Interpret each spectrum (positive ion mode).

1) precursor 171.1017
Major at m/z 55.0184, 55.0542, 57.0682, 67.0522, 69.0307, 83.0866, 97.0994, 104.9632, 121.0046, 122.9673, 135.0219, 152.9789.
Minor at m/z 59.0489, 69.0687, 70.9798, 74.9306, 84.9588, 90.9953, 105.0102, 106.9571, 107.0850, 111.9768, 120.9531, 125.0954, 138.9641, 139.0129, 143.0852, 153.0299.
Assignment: The ion is C9H15O3+. Observed at 10.6 min.
Candidates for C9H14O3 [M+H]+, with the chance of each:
3,3,4,4-tetramethyloxane-2,6-dione, CC1(C)CC(=O)OC(=O)C1(C)C 5%
3-methyl-3-propyloxane-2,6-dione, CCCC1(C)CCC(=O)OC1=O 5%
3-(2-methylpropyl)oxane-2,6-dione, CC(C)CC1CCC(=O)OC1=O 5%
3-butyloxane-2,6-dione, CCCCC1CCC(=O)OC1=O 3%
3,3-diethyloxane-2,6-dione, CCC1(CC)CCC(=O)OC1=O 3%
none of these 79%
Fragment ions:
125.0954 = C8H13O+ loss of CH2O2
107.0850 = C8H11+ loss of CH2O2 + H2O
97.0994 = C7H13+ loss of C2H2O3
83.0866 = C6H11+ loss of C3H4O3
57.0682 = C4H9+ loss of C5H6O3
55.0542 = C4H7+ loss of C5H8O3
55.0184 = C3H3O+ loss of C6H12O2

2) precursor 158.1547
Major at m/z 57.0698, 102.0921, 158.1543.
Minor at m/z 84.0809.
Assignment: Ion C9H20NO+, likely [M+H]+ of C9H19NO; structure open. Observed at 13.0 min.
Candidates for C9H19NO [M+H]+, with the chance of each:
N,N-dibutylformamide, CCCCN(C=O)CCCC 10%
none of these 90%
Fragment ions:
158.1543 = precursor
102.0921 = C5H12NO+ loss of C4H8
84.0809 = C5H10N+ loss of C4H10O
57.0698 = C4H9+ loss of C5H11NO

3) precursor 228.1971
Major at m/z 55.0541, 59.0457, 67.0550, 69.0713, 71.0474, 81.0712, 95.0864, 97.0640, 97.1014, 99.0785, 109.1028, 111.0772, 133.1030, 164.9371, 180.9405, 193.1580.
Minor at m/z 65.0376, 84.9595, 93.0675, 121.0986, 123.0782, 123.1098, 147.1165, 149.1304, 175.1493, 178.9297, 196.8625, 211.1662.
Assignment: The ion is C13H26NO2+. Observed at 13.2 min.
Fragment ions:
193.1580 = C13H21O+ loss of H2O + NH3
175.1493 = C13H19+ loss of 2 H2O + NH3
147.1165 = C11H15+ loss of C2H11NO2
133.1030 = C10H13+ loss of C3H13NO2
109.1028 = C8H13+ loss of C5H13NO2
97.1014 = C7H13+ loss of C6H13NO2
97.0640 = C6H9O+ loss of C7H17NO
95.0864 = C7H11+ loss of C6H15NO2
81.0712 = C6H9+ loss of C7H17NO2
71.0474 = C4H7O+ loss of C9H19NO
69.0713 = C5H9+ loss of C8H17NO2
67.0550 = C5H7+ loss of C8H19NO2
65.0376 = C5H5+ loss of C8H21NO2
55.0541 = C4H7+ loss of C9H19NO2

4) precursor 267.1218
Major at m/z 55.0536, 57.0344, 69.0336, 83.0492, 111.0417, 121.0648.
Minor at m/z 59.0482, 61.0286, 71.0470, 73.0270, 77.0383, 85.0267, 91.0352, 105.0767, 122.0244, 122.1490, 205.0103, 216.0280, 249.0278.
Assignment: The ion is C14H19O5+. Observed at 13.4 min.
Candidates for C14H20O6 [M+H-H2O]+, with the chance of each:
Cc1ccc(C2OC(CO)C(O)C(C(O)CO)O2)cc1 6%
Cc1ccc(C2OCC(O)C(C(O)C(O)CO)O2)cc1 6%
none of these 88%
Fragment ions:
121.0648 = C8H9O+ loss of C6H10O4
85.0267 = C4H5O2+ loss of C10H14O3
83.0492 = C5H7O+ loss of C9H12O4
77.0383 = C6H5+ loss of C8H14O5
73.0270 = C3H5O2+ loss of C11H14O3
69.0336 = C4H5O+ loss of C10H14O4
61.0286 = C2H5O2+
59.0482 = C3H7O+
57.0344 = C3H5O+
55.0536 = C4H7+

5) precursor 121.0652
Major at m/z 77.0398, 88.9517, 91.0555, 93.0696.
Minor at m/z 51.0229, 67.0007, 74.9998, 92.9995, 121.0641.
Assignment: The ion is C8H9O+. Observed at 13.4 min.
Fragment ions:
121.0641 = precursor
93.0696 = C7H9+ loss of CO
91.0555 = C7H7+ loss of CH2O
77.0398 = C6H5+ loss of C2H4O
51.0229 = C4H3+ loss of C4H6O

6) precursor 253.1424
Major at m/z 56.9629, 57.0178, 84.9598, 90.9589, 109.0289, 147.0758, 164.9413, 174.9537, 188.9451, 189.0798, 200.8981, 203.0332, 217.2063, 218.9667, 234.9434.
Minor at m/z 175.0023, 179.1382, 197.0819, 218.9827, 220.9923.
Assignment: No confident match or formula. Observed at 13.7 min.

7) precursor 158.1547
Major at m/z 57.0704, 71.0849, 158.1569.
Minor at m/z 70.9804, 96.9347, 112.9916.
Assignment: The ion is C9H20NO+. Observed at 13.8 min.
Fragment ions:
71.0849 = C5H11+ loss of C4H9NO
57.0704 = C4H9+ loss of C5H11NO

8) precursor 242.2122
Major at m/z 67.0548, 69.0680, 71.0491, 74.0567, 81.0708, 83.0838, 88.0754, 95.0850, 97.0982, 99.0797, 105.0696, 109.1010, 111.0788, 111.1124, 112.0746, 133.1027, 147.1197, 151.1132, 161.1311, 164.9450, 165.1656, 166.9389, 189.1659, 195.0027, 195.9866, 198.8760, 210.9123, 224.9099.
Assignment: The ion is C14H28NO2+. Observed at 14.1 min.
Fragment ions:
189.1659 = C14H21+ loss of 2 H2O + NH3
165.1656 = C12H21+ loss of C2H7NO2
161.1311 = C12H17+ loss of C2H11NO2
133.1027 = C10H13+ loss of C4H15NO2
111.0788 = C7H11O+ loss of C7H17NO
109.1010 = C8H13+ loss of C6H15NO2
105.0696 = C8H9+ loss of C6H19NO2
99.0797 = C6H11O+ loss of C8H17NO
95.0850 = C7H11+ loss of C7H17NO2
83.0838 = C6H11+ loss of C8H17NO2
81.0708 = C6H9+ loss of C8H19NO2
71.0491 = C4H7O+ loss of C10H21NO
67.0548 = C5H7+ loss of C9H21NO2

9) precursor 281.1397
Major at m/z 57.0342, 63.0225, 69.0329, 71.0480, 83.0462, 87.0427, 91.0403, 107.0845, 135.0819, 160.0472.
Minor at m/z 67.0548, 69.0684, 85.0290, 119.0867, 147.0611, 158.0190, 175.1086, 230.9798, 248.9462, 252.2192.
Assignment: The ion is C15H21O5+. Observed at 14.4 min.
Candidates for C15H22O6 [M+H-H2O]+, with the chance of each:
Cc1ccc(C2OC(CO)C(O)C(C(O)CO)O2)cc1C 27%
Cc1ccc(C2OCC(O)C(C(O)C(O)CO)O2)cc1C 9%
Cc1ccc(C2OCC(O)C(C(O)C(O)CO)O2)c(C)c1 7%
none of these 57%
Fragment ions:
135.0819 = C9H11O+ loss of C6H10O4
119.0867 = C9H11+ loss of C6H10O5
107.0845 = C8H11+ loss of C7H10O5
91.0403 = C3H7O3+ loss of C12H14O2
87.0427 = C4H7O2+ loss of C11H14O3
85.0290 = C4H5O2+ loss of C11H16O3
71.0480 = C4H7O+
69.0684 = C5H9+
69.0329 = C4H5O+
67.0548 = C5H7+
63.0225 = C5H3+
57.0342 = C3H5O+

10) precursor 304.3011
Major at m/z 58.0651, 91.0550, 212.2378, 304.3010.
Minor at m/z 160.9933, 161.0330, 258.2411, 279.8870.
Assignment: [M]+ of C21H38N: Benzododecinium, CCCCCCCCCCCC[N+](C)(C)Cc1ccccc1, or an isomer much like it. Observed at 14.5 min.
Candidates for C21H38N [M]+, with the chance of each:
Benzododecinium, CCCCCCCCCCCC[N+](C)(C)Cc1ccccc1 95%
none of these 5%
Fragment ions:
304.3010 = precursor
212.2378 = C14H30N+ loss of C7H8
91.0550 = C7H7+
58.0651 = C3H8N+

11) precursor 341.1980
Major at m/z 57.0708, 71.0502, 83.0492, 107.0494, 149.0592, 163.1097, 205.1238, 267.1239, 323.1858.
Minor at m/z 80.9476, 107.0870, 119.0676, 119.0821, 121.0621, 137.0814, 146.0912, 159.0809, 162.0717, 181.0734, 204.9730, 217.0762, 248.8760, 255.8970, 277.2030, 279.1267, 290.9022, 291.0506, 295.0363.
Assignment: Ion C18H29O6+, likely [M+H]+ of C18H28O6; structure open. Observed at 14.5 min.
Candidates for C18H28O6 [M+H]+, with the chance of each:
CC(C)(C)c1cc(CCC(=O)OCC(CO)(CO)CO)ccc1O (in silico) 21%
none of these 79%
Fragment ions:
323.1858 = C18H27O5+ loss of H2O
267.1239 = C14H19O5+ loss of C4H10O
205.1238 = C13H17O2+ loss of C5H12O4
159.0809 = C11H11O+ loss of C7H18O5
149.0592 = C9H9O2+ loss of C9H20O4
137.0814 = C5H13O4+
107.0870 = C8H11+
107.0494 = C7H7O+
83.0492 = C5H7O+
71.0502 = C4H7O+
57.0708 = C4H9+

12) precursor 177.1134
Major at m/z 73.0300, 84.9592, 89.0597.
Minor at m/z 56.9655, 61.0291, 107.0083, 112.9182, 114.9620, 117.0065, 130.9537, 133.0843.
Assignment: The ion is C8H17O4+. Observed at 14.6 min.
Fragment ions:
133.0843 = C6H13O3+ loss of C2H4O
89.0597 = C4H9O2+ loss of C4H8O2
73.0300 = C3H5O2+ loss of C5H12O2
61.0291 = C2H5O2+ loss of C6H12O2

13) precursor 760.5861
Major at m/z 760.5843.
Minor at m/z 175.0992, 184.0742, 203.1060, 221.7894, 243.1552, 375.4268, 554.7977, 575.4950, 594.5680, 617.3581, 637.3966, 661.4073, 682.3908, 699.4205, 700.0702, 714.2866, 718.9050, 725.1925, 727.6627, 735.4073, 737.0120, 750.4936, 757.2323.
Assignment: Fragments are those of a phosphatidylcholine. Mass fits PC 34:1, C42H82NO8P, as [M+H]+. Observed at 15.0 min.
Fragment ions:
760.5843 = precursor
203.1060 = C13H15O2+

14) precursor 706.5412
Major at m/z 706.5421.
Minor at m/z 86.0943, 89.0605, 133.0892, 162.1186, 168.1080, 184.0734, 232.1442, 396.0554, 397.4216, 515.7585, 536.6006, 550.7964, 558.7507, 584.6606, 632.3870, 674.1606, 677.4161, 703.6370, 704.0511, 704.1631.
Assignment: PC 30:0, C38H76NO8P, [M+H]+; phosphatidylcholine by its class-specific fragments. Only the total of carbons and double bonds is known. Observed at 15.1 min.
Fragment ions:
706.5421 = precursor
184.0734 = C5H15NO4P+

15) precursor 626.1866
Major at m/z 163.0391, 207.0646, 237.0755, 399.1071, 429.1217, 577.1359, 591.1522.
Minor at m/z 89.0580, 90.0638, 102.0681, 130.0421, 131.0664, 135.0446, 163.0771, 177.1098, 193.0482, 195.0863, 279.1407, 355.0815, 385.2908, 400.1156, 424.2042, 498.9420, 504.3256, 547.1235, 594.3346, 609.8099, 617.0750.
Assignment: The ion is C31H32NO13+. Observed at 15.5 min.
Fragment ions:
591.1522 = C31H27O12+ loss of H2O + NH3
577.1359 = C30H25O12+ loss of CH7NO
547.1235 = C29H23O11+ loss of C2H9NO2
399.1071 = C21H19O8+
355.0815 = C19H15O7+
279.1407 = C19H19O2+
237.0755 = C12H13O5+
207.0646 = C11H11O4+
193.0482 = C10H9O4+
163.0771 = C10H11O2+
163.0391 = C9H7O3+
89.0580 = C4H9O2+

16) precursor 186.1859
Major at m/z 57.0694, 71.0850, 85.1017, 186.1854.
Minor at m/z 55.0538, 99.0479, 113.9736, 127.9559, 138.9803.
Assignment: The ion is C11H24NO+. Observed at 15.5 min.
Fragment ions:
186.1854 = precursor
85.1017 = C6H13+ loss of C5H11NO
71.0850 = C5H11+ loss of C6H13NO
57.0694 = C4H9+ loss of C7H15NO
55.0538 = C4H7+ loss of C7H17NO

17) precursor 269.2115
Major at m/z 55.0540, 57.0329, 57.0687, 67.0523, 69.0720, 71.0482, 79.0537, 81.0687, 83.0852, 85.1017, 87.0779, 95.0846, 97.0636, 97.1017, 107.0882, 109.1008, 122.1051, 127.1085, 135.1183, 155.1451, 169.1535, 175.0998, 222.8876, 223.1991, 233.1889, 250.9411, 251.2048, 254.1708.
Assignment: The ion is C16H29O3+. Observed at 15.7 min.
Fragment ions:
233.1889 = C16H25O+ loss of 2 H2O
155.1451 = C10H19O+ loss of C6H10O2
135.1183 = C10H15+ loss of C6H14O3
109.1008 = C8H13+ loss of C8H16O3
97.1017 = C7H13+ loss of C9H16O3
97.0636 = C6H9O+ loss of C10H20O2
95.0846 = C7H11+ loss of C9H18O3
85.1017 = C6H13+ loss of C10H16O3
83.0852 = C6H11+ loss of C10H18O3
81.0687 = C6H9+ loss of C10H20O3
79.0537 = C6H7+ loss of C10H22O3
71.0482 = C4H7O+ loss of C12H22O2
57.0687 = C4H9+
57.0329 = C3H5O+
55.0540 = C4H7+

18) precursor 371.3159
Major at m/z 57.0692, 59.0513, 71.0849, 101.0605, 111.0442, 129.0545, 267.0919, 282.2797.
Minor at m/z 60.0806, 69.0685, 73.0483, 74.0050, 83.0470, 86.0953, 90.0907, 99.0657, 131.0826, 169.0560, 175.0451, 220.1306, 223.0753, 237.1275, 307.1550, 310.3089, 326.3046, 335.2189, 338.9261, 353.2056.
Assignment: The ion is C22H43O4+. Observed at 15.9 min.
Fragment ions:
129.0545 = C6H9O3+
111.0442 = C6H7O2+
101.0605 = C5H9O2+
71.0849 = C5H11+
69.0685 = C5H9+
57.0692 = C4H9+

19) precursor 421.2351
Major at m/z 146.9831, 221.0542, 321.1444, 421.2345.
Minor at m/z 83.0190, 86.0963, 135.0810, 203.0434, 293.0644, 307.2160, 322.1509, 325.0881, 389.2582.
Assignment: Ion C18H39NaO7P+, likely [M+Na]+ of C18H39O7P; structure open. Class: Organic phosphoric acids and derivatives. Observed at 16.1 min.
Candidates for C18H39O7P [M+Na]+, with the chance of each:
Tri(butoxyethyl)phosphate, CCCCOCCOP(=O)(OCCOCCCC)OCCOCCCC 17%
none of these 83%
Fragment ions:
421.2345 = precursor
321.1444 = C12H27NaO6P+ loss of C6H12O
203.0434 = C6H13NaO4P+
135.0810 = C9H11O+

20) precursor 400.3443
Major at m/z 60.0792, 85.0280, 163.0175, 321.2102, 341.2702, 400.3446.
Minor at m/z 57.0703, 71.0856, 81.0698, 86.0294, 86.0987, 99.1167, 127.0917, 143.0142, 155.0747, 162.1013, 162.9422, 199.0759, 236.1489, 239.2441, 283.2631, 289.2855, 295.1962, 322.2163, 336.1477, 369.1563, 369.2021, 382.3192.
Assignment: The ion is C23H46NO4+. Observed at 16.1 min.
Fragment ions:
400.3446 = precursor
341.2702 = C20H37O4+ loss of C3H9N
85.0280 = C4H5O2+
81.0698 = C6H9+
71.0856 = C5H11+
60.0792 = C3H10N+

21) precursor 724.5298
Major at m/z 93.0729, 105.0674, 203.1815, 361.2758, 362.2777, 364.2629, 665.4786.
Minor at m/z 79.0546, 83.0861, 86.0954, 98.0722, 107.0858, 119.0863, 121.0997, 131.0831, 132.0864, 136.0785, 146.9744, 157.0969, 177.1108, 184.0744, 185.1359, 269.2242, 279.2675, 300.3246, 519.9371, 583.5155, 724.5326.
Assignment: The ion is C41H75NO7P+. Class: Glycerophospholipids. Observed at 16.5 min.
Fragment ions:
724.5326 = precursor
361.2758 = C23H37O3+
300.3246 = C19H42NO+
279.2675 = C19H35O+
269.2242 = C20H29+
203.1815 = C15H23+
121.0997 = C9H13+
119.0863 = C9H11+
107.0858 = C8H11+
86.0954 = C5H12N+
83.0861 = C6H11+
79.0546 = C6H7+

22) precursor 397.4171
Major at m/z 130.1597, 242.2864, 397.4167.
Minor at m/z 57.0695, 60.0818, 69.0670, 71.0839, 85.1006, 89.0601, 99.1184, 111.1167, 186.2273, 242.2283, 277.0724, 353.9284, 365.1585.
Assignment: Ion C25H53N2O+, likely [M+H]+ of C25H52N2O; structure open. Observed at 16.5 min.
Candidates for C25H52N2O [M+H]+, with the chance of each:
CCCCCCCCCCCCCCCCNC(=O)NCCCCCCCC (in silico) 21%
1,1,3-tris(2-ethylhexyl)urea, CCCCC(CC)CNC(=O)N(CC(CC)CCCC)CC(CC)CCCC 4%
none of these 75%
Fragment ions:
397.4167 = precursor
242.2864 = C16H36N+ loss of C9H17NO
130.1597 = C8H20N+
111.1167 = C8H15+
99.1184 = C7H15+
85.1006 = C6H13+
71.0839 = C5H11+
60.0818 = C3H10N+
57.0695 = C4H9+

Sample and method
Sample origin: Mus musculus
Mass spectrometer: 6545 Q-TOF LC/MS
Health: ARDS model
Material: bronchoalveolar lavage fluid
Treatment: LPS-induced ARDS, no EV
Extract: chloroform-methanol-water (1:3:1)
Latitude and longitude as deposited: 40.00 N, 83.02 W
Title: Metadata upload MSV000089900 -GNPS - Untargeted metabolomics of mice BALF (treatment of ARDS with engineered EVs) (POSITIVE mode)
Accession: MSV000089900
